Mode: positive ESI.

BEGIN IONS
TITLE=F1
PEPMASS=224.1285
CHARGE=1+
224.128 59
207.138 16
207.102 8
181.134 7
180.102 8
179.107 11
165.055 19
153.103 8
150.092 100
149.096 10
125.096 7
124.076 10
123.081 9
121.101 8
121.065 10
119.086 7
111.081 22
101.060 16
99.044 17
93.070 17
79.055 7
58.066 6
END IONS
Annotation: The ion is C12H18NO3+. Retention 2.8 min.
Peak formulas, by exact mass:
m/z 58.066 C3H8N+
m/z 79.055 C6H7+
m/z 93.070 C7H9+
m/z 99.044 C5H7O2+
m/z 101.060 C5H9O2+
m/z 111.081 C7H11O+
m/z 119.086 C9H11+
m/z 121.065 C8H9O+
m/z 121.101 C9H13+
m/z 123.081 C8H11O+
m/z 124.076 C7H10NO+
m/z 125.096 C8H13O+ loss of C4H5NO2
m/z 149.096 C10H13O+ loss of C2H5NO2
m/z 150.092 C9H12NO+ loss of C3H6O2
m/z 165.055 C9H9O3+ loss of C3H9N
m/z 179.107 C11H15O2+ loss of CH3NO
m/z 180.102 C10H14NO2+ loss of C2H4O
m/z 207.102 C12H15O3+ loss of NH3
m/z 224.128 C12H18NO3+ (precursor)

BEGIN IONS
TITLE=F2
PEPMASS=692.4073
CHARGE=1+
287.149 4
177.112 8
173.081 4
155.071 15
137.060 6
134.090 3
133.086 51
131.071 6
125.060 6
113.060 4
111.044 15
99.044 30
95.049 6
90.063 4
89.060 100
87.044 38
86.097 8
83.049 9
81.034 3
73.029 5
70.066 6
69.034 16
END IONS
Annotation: C30H62NO16+; most likely C30H58O16 as [M+NH4]+. No structure assigned. Retention 2.8 min.
Peak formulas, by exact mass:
m/z 69.034 C4H5O+
m/z 73.029 C3H5O2+
m/z 83.049 C5H7O+
m/z 87.044 C4H7O2+
m/z 89.060 C4H9O2+
m/z 95.049 C6H7O+
m/z 99.044 C5H7O2+
m/z 111.044 C6H7O2+
m/z 125.060 C7H9O2+
m/z 131.071 C6H11O3+
m/z 133.086 C6H13O3+
m/z 137.060 C8H9O2+
m/z 155.071 C8H11O3+
m/z 177.112 C8H17O4+

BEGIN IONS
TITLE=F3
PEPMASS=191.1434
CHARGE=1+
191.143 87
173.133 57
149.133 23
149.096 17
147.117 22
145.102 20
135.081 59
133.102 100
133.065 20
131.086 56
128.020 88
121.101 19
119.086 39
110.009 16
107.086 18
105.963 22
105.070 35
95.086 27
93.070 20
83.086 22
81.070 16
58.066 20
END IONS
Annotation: The ion is C13H19O+. Retention 2.9 min.
Peak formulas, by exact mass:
m/z 81.070 C6H9+
m/z 83.086 C6H11+
m/z 93.070 C7H9+ loss of C6H10O
m/z 95.086 C7H11+ loss of C6H8O
m/z 105.070 C8H9+ loss of C5H10O
m/z 107.086 C8H11+ loss of C5H8O
m/z 119.086 C9H11+ loss of C4H8O
m/z 121.101 C9H13+ loss of C4H6O
m/z 131.086 C10H11+ loss of C3H8O
m/z 133.065 C9H9O+ loss of C4H10
m/z 133.102 C10H13+ loss of C3H6O
m/z 135.081 C9H11O+ loss of C4H8
m/z 145.102 C11H13+ loss of C2H6O
m/z 147.117 C11H15+ loss of C2H4O
m/z 149.096 C10H13O+ loss of C3H6
m/z 149.133 C11H17+ loss of C2H2O
m/z 173.133 C13H17+ loss of H2O
m/z 191.143 C13H19O+ (precursor)

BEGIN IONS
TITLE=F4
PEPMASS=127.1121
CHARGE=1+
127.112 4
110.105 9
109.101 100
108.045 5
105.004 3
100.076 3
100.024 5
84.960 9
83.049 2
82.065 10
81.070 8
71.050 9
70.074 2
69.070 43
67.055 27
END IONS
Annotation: The ion is C8H15O+. Retention 2.9 min.
Peak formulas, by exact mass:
m/z 67.055 C5H7+ loss of C3H8O
m/z 69.070 C5H9+ loss of C3H6O
m/z 71.050 C4H7O+ loss of C4H8
m/z 81.070 C6H9+ loss of C2H6O
m/z 109.101 C8H13+ loss of H2O
m/z 127.112 C8H15O+ (precursor)
Structure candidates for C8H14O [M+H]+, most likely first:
sulcatone, CC(=O)CCC=C(C)C: 0.17
5-Octen-2-one, CCC=CCCC(C)=O: 0.05
5-Methyl-5-hepten-2-one, CC=C(C)CCC(C)=O: 0.05
other: 0.73

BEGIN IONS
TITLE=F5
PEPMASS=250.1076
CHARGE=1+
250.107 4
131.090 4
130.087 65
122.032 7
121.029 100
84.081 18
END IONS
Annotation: C13H16NO4+; most likely C13H15NO4 as [M+H]+. No structure assigned. Retention 2.9 min.
Peak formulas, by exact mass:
m/z 84.081 C5H10N+
m/z 121.029 C7H5O2+
m/z 130.087 C6H12NO2+
m/z 250.107 C13H16NO4+ (precursor)
Structure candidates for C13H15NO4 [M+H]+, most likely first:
1-(4-hydroxybenzoyl)piperidine-2-carboxylic acid, O=C(O)C1CCCCN1C(=O)c1ccc(O)cc1: 0.12
1-(4-hydroxybenzoyl)-2-methylpyrrolidine-2-carboxylic acid, CC1(C(=O)O)CCCN1C(=O)c1ccc(O)cc1: 0.05
other: 0.83

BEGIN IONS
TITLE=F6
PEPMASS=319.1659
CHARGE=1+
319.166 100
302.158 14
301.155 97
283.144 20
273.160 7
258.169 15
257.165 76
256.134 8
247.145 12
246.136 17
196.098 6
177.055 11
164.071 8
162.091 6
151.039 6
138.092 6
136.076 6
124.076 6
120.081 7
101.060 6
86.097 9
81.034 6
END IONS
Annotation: C17H23N2O4+; most likely C17H22N2O4 as [M+H]+. No structure assigned. Retention 2.9 min.
Peak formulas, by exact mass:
m/z 81.034 C5H5O+
m/z 86.097 C5H12N+
m/z 101.060 C5H9O2+
m/z 120.081 C8H10N+
m/z 124.076 C7H10NO+
m/z 136.076 C8H10NO+
m/z 138.092 C8H12NO+
m/z 151.039 C8H7O3+
m/z 162.091 C10H12NO+
m/z 164.071 C9H10NO2+
m/z 177.055 C10H9O3+
m/z 196.098 C10H14NO3+
m/z 246.136 C14H18N2O2+•
m/z 247.145 C14H19N2O2+ loss of C3H4O2
m/z 256.134 C16H18NO2+ loss of CH5NO2
m/z 257.165 C16H21N2O+ loss of CH2O3
m/z 273.160 C16H21N2O2+ loss of CH2O2
m/z 283.144 C17H19N2O2+ loss of 2 H2O
m/z 301.155 C17H21N2O3+ loss of H2O
m/z 319.166 C17H23N2O4+ (precursor)

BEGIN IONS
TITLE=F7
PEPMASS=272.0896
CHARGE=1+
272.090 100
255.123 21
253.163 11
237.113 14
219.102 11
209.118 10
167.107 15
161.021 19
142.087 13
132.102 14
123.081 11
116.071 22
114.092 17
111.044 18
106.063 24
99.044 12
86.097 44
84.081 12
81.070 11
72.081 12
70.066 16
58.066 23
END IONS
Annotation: C13H15NNaO4+; most likely C13H15NO4 as [M+Na]+. No structure assigned. This ion alone may not settle the call. Retention 2.9 min.
Peak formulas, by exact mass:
m/z 58.066 C3H8N+
m/z 70.066 C4H8N+
m/z 72.081 C4H10N+
m/z 81.070 C6H9+
m/z 84.081 C5H10N+
m/z 86.097 C5H12N+
m/z 99.044 C5H7O2+
m/z 106.063 C5H9NNa+
m/z 111.044 C6H7O2+
m/z 114.092 C6H12NO+
m/z 116.071 C5H10NO2+
m/z 123.081 C8H11O+
m/z 142.087 C7H12NO2+
m/z 161.021 C7H6NaO3+
m/z 167.107 C10H15O2+
m/z 219.102 C13H15O3+ loss of NNaO
m/z 272.090 C13H15NNaO4+ (precursor)

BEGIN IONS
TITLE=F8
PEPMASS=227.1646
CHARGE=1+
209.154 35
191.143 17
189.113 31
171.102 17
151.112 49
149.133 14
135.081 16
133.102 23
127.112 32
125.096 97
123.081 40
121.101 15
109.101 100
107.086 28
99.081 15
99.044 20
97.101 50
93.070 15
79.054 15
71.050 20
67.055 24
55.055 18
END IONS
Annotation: C13H23O3+; most likely C13H22O3 as [M+H]+. No structure assigned. Retention 2.9 min.
Peak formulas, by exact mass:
m/z 55.055 C4H7+
m/z 67.055 C5H7+
m/z 71.050 C4H7O+
m/z 79.054 C6H7+
m/z 93.070 C7H9+
m/z 97.101 C7H13+
m/z 99.044 C5H7O2+
m/z 99.081 C6H11O+
m/z 107.086 C8H11+
m/z 109.101 C8H13+
m/z 121.101 C9H13+
m/z 123.081 C8H11O+
m/z 125.096 C8H13O+
m/z 127.112 C8H15O+
m/z 133.102 C10H13+ loss of C3H10O3
m/z 149.133 C11H17+ loss of C2H6O3
m/z 151.112 C10H15O+ loss of C3H8O2
m/z 171.102 C9H15O3+ loss of C4H8
m/z 191.143 C13H19O+ loss of 2 H2O
m/z 209.154 C13H21O2+ loss of H2O

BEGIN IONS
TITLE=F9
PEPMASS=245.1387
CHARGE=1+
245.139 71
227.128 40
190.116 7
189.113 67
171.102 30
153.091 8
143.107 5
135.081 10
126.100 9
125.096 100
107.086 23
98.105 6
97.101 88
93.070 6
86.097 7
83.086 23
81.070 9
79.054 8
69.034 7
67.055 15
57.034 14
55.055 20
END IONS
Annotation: The ion is C12H21O5+. Retention 2.9 min.
Peak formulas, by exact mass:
m/z 55.055 C4H7+
m/z 57.034 C3H5O+
m/z 67.055 C5H7+
m/z 69.034 C4H5O+
m/z 79.054 C6H7+
m/z 81.070 C6H9+
m/z 83.086 C6H11+
m/z 93.070 C7H9+
m/z 97.101 C7H13+
m/z 107.086 C8H11+
m/z 125.096 C8H13O+
m/z 135.081 C9H11O+
m/z 143.107 C8H15O2+
m/z 153.091 C9H13O2+ loss of C3H8O3
m/z 171.102 C9H15O3+ loss of C3H6O2
m/z 189.113 C9H17O4+ loss of C3H4O
m/z 227.128 C12H19O4+ loss of H2O
m/z 245.139 C12H21O5+ (precursor)

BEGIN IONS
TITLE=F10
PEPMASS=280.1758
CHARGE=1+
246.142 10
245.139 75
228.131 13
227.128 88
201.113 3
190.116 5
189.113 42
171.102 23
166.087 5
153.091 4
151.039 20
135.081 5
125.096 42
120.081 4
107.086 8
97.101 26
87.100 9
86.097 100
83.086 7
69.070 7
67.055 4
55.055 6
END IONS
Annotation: The ion is C12H26NO6+. Retention 3.0 min.
Peak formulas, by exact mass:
m/z 55.055 C4H7+
m/z 69.070 C5H9+
m/z 83.086 C6H11+
m/z 97.101 C7H13+
m/z 107.086 C8H11+
m/z 125.096 C8H13O+
m/z 135.081 C9H11O+
m/z 151.039 C8H7O3+
m/z 153.091 C9H13O2+
m/z 166.087 C9H12NO2+
m/z 171.102 C9H15O3+
m/z 189.113 C9H17O4+ loss of C3H9NO2
m/z 227.128 C12H19O4+ loss of 2 H2O + NH3
m/z 245.139 C12H21O5+ loss of H2O + NH3

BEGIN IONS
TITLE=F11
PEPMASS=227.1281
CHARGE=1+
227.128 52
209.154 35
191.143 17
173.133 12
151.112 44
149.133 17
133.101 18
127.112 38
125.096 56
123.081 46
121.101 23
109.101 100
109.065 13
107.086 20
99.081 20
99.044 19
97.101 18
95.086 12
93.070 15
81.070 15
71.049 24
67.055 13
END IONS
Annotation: The ion is C12H19O4+. Retention 3.0 min.
Peak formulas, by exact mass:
m/z 67.055 C5H7+
m/z 71.049 C4H7O+
m/z 81.070 C6H9+
m/z 93.070 C7H9+
m/z 95.086 C7H11+
m/z 97.101 C7H13+
m/z 99.044 C5H7O2+
m/z 99.081 C6H11O+
m/z 107.086 C8H11+
m/z 109.065 C7H9O+
m/z 109.101 C8H13+
m/z 121.101 C9H13+
m/z 123.081 C8H11O+
m/z 125.096 C8H13O+
m/z 127.112 C8H15O+
m/z 133.101 C10H13+ loss of C2H6O4
m/z 149.133 C11H17+ loss of CH2O4
m/z 151.112 C10H15O+ loss of C2H4O3
m/z 227.128 C12H19O4+ (precursor)

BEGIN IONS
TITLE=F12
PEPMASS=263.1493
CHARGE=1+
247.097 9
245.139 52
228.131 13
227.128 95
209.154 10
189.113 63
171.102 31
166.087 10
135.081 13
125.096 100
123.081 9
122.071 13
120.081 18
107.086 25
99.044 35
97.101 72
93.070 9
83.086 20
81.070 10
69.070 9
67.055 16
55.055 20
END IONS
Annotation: Tentative: MG 9:1;O2 (C12H22O6, [M+H]+). Retention 3.0 min.
Peak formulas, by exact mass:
m/z 55.055 C4H7+
m/z 67.055 C5H7+
m/z 69.070 C5H9+
m/z 81.070 C6H9+
m/z 83.086 C6H11+
m/z 93.070 C7H9+
m/z 97.101 C7H13+
m/z 107.086 C8H11+
m/z 125.096 C8H13O+
m/z 135.081 C9H11O+
m/z 171.102 C9H15O3+ loss of C3H8O3
m/z 189.113 C9H17O4+ loss of C3H6O2
m/z 227.128 C12H19O4+ loss of 2 H2O
m/z 245.139 C12H21O5+ loss of H2O

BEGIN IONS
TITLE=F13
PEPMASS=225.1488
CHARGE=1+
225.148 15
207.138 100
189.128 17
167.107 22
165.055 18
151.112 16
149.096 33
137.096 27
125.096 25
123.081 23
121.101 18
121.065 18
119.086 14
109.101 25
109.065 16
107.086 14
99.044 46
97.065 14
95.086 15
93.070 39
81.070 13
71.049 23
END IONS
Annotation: The ion is C13H21O3+. Retention 3.0 min.
Peak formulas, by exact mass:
m/z 71.049 C4H7O+
m/z 81.070 C6H9+
m/z 93.070 C7H9+
m/z 95.086 C7H11+
m/z 97.065 C6H9O+
m/z 99.044 C5H7O2+
m/z 107.086 C8H11+
m/z 109.065 C7H9O+
m/z 109.101 C8H13+
m/z 119.086 C9H11+
m/z 121.065 C8H9O+
m/z 121.101 C9H13+
m/z 123.081 C8H11O+
m/z 125.096 C8H13O+
m/z 137.096 C9H13O+ loss of C4H8O2
m/z 149.096 C10H13O+ loss of C3H8O2
m/z 151.112 C10H15O+ loss of C3H6O2
m/z 167.107 C10H15O2+ loss of C3H6O
m/z 189.128 C13H17O+ loss of 2 H2O
m/z 207.138 C13H19O2+ loss of H2O
m/z 225.148 C13H21O3+ (precursor)

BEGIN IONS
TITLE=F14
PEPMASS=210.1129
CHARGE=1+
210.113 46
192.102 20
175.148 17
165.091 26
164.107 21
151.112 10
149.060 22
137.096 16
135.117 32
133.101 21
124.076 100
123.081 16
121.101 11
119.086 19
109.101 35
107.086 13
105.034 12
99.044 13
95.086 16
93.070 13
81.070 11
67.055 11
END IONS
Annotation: The ion is C11H16NO3+. Retention 3.0 min.
Peak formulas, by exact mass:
m/z 67.055 C5H7+
m/z 81.070 C6H9+
m/z 93.070 C7H9+
m/z 95.086 C7H11+
m/z 99.044 C5H7O2+
m/z 105.034 C7H5O+
m/z 107.086 C8H11+
m/z 109.101 C8H13+
m/z 119.086 C9H11+ loss of C2H5NO3
m/z 121.101 C9H13+ loss of C2H3NO3
m/z 123.081 C8H11O+ loss of C3H5NO2
m/z 124.076 C7H10NO+ loss of C4H6O2
m/z 133.101 C10H13+ loss of CH3NO3
m/z 135.117 C10H15+ loss of CHNO3
m/z 137.096 C9H13O+ loss of C2H3NO2
m/z 149.060 C9H9O2+ loss of C2H7NO
m/z 151.112 C10H15O+ loss of CHNO2
m/z 164.107 C10H14NO+ loss of CH2O2
m/z 165.091 C10H13O2+ loss of CH3NO
m/z 192.102 C11H14NO2+ loss of H2O
m/z 210.113 C11H16NO3+ (precursor)

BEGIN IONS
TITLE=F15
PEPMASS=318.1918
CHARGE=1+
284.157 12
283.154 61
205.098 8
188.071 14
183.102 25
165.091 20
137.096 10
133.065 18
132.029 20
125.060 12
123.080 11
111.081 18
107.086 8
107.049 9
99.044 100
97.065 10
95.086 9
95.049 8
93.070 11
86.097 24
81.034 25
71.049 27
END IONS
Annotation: The ion is C15H28NO6+. Retention 3.0 min.
Peak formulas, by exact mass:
m/z 71.049 C4H7O+
m/z 81.034 C5H5O+
m/z 93.070 C7H9+
m/z 95.049 C6H7O+
m/z 95.086 C7H11+
m/z 97.065 C6H9O+
m/z 99.044 C5H7O2+
m/z 107.049 C7H7O+
m/z 107.086 C8H11+
m/z 111.081 C7H11O+
m/z 123.080 C8H11O+
m/z 125.060 C7H9O2+
m/z 133.065 C9H9O+
m/z 137.096 C9H13O+
m/z 165.091 C10H13O2+
m/z 183.102 C10H15O3+
m/z 283.154 C15H23O5+ loss of H2O + NH3

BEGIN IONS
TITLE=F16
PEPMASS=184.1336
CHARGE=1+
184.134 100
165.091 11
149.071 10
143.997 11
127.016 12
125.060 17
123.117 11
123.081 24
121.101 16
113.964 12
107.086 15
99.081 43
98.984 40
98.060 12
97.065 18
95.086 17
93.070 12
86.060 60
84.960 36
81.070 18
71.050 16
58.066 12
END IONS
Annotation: The ion is C10H18NO2+. Retention 3.0 min.
Peak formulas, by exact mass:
m/z 71.050 C4H7O+
m/z 81.070 C6H9+
m/z 93.070 C7H9+ loss of C3H9NO2
m/z 95.086 C7H11+ loss of C3H7NO2
m/z 97.065 C6H9O+ loss of C4H9NO
m/z 99.081 C6H11O+ loss of C4H7NO
m/z 107.086 C8H11+ loss of C2H7NO2
m/z 121.101 C9H13+ loss of CH5NO2
m/z 123.081 C8H11O+ loss of C2H7NO
m/z 123.117 C9H15+ loss of CH3NO2
m/z 125.060 C7H9O2+ loss of C3H9N
m/z 184.134 C10H18NO2+ (precursor)

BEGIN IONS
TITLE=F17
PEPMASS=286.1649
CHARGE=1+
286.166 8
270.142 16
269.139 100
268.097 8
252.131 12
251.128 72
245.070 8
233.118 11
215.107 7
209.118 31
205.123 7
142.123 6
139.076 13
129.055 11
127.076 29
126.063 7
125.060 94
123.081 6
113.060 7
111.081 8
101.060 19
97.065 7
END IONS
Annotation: The ion is C14H24NO5+. Retention 3.1 min.
Peak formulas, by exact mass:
m/z 97.065 C6H9O+
m/z 101.060 C5H9O2+
m/z 111.081 C7H11O+
m/z 113.060 C6H9O2+
m/z 123.081 C8H11O+
m/z 125.060 C7H9O2+
m/z 127.076 C7H11O2+
m/z 129.055 C6H9O3+
m/z 139.076 C8H11O2+
m/z 205.123 C13H17O2+ loss of CH7NO3
m/z 209.118 C12H17O3+ loss of C2H7NO2
m/z 215.107 C14H15O2+ loss of H9NO3
m/z 233.118 C14H17O3+ loss of 2 H2O + NH3
m/z 251.128 C14H19O4+ loss of H2O + NH3
m/z 269.139 C14H21O5+ loss of NH3
m/z 286.166 C14H24NO5+ (precursor)

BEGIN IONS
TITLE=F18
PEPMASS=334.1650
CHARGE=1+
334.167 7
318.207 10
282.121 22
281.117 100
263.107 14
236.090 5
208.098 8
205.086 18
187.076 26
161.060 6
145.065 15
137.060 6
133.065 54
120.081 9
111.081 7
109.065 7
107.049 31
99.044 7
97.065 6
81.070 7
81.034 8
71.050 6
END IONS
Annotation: C18H24NO5+; most likely C18H20O5 as [M+NH4]+. No structure assigned. Retention 3.1 min.
Peak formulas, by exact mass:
m/z 71.050 C4H7O+
m/z 81.034 C5H5O+
m/z 81.070 C6H9+
m/z 97.065 C6H9O+
m/z 99.044 C5H7O2+
m/z 107.049 C7H7O+
m/z 109.065 C7H9O+
m/z 111.081 C7H11O+
m/z 133.065 C9H9O+
m/z 137.060 C8H9O2+
m/z 145.065 C10H9O+
m/z 161.060 C10H9O2+
m/z 187.076 C12H11O2+
m/z 205.086 C12H13O3+
m/z 208.098 C11H14NO3+
m/z 263.107 C18H15O2+ loss of H9NO3
m/z 281.117 C18H17O3+ loss of 2 H2O + NH3
m/z 334.167 C18H24NO5+ (precursor)

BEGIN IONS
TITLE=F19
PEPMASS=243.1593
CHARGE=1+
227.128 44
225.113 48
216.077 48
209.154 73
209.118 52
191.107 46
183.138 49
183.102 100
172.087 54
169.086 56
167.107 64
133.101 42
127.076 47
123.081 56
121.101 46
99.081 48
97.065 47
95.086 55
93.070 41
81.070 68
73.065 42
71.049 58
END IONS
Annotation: Formula C13H22O4 ([M+H]+), rings plus double bonds: 3. No structure assigned. Retention 3.1 min.
Peak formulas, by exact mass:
m/z 71.049 C4H7O+
m/z 73.065 C4H9O+
m/z 81.070 C6H9+
m/z 93.070 C7H9+
m/z 95.086 C7H11+
m/z 97.065 C6H9O+
m/z 99.081 C6H11O+
m/z 121.101 C9H13+
m/z 123.081 C8H11O+
m/z 127.076 C7H11O2+
m/z 133.101 C10H13+
m/z 167.107 C10H15O2+ loss of C3H8O2
m/z 169.086 C9H13O3+ loss of C4H10O
m/z 183.102 C10H15O3+ loss of C3H8O
m/z 183.138 C11H19O2+ loss of C2H4O2
m/z 191.107 C12H15O2+ loss of CH8O2
m/z 209.118 C12H17O3+ loss of CH6O
m/z 227.128 C12H19O4+ loss of CH4

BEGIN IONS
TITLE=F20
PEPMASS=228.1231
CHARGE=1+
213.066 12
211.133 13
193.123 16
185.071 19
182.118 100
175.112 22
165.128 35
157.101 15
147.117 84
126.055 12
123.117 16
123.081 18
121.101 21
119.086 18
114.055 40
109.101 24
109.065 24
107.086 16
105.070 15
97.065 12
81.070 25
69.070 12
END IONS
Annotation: C11H18NO4+; most likely C11H17NO4 as [M+H]+. No structure assigned. Likely class: Carboxylic acids and derivatives. Retention 3.1 min.
Peak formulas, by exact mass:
m/z 69.070 C5H9+
m/z 81.070 C6H9+
m/z 97.065 C6H9O+
m/z 105.070 C8H9+
m/z 107.086 C8H11+
m/z 109.065 C7H9O+
m/z 109.101 C8H13+
m/z 114.055 C5H8NO2+
m/z 119.086 C9H11+
m/z 121.101 C9H13+
m/z 123.081 C8H11O+
m/z 123.117 C9H15+
m/z 126.055 C6H8NO2+
m/z 182.118 C10H16NO2+ loss of CH2O2
Structure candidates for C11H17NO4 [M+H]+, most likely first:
CCC(C)C(C(=O)O)N1C(=O)CC(C)C1=O: 0.20
other: 0.80

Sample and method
Organism or sample type: Homo sapiens
MS platform: Q Exactive
Study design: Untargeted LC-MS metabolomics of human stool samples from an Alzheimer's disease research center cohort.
Run details: material: stool
Project: U19 Stanford ADRC Samples
Keywords: metabolomics, stool samples
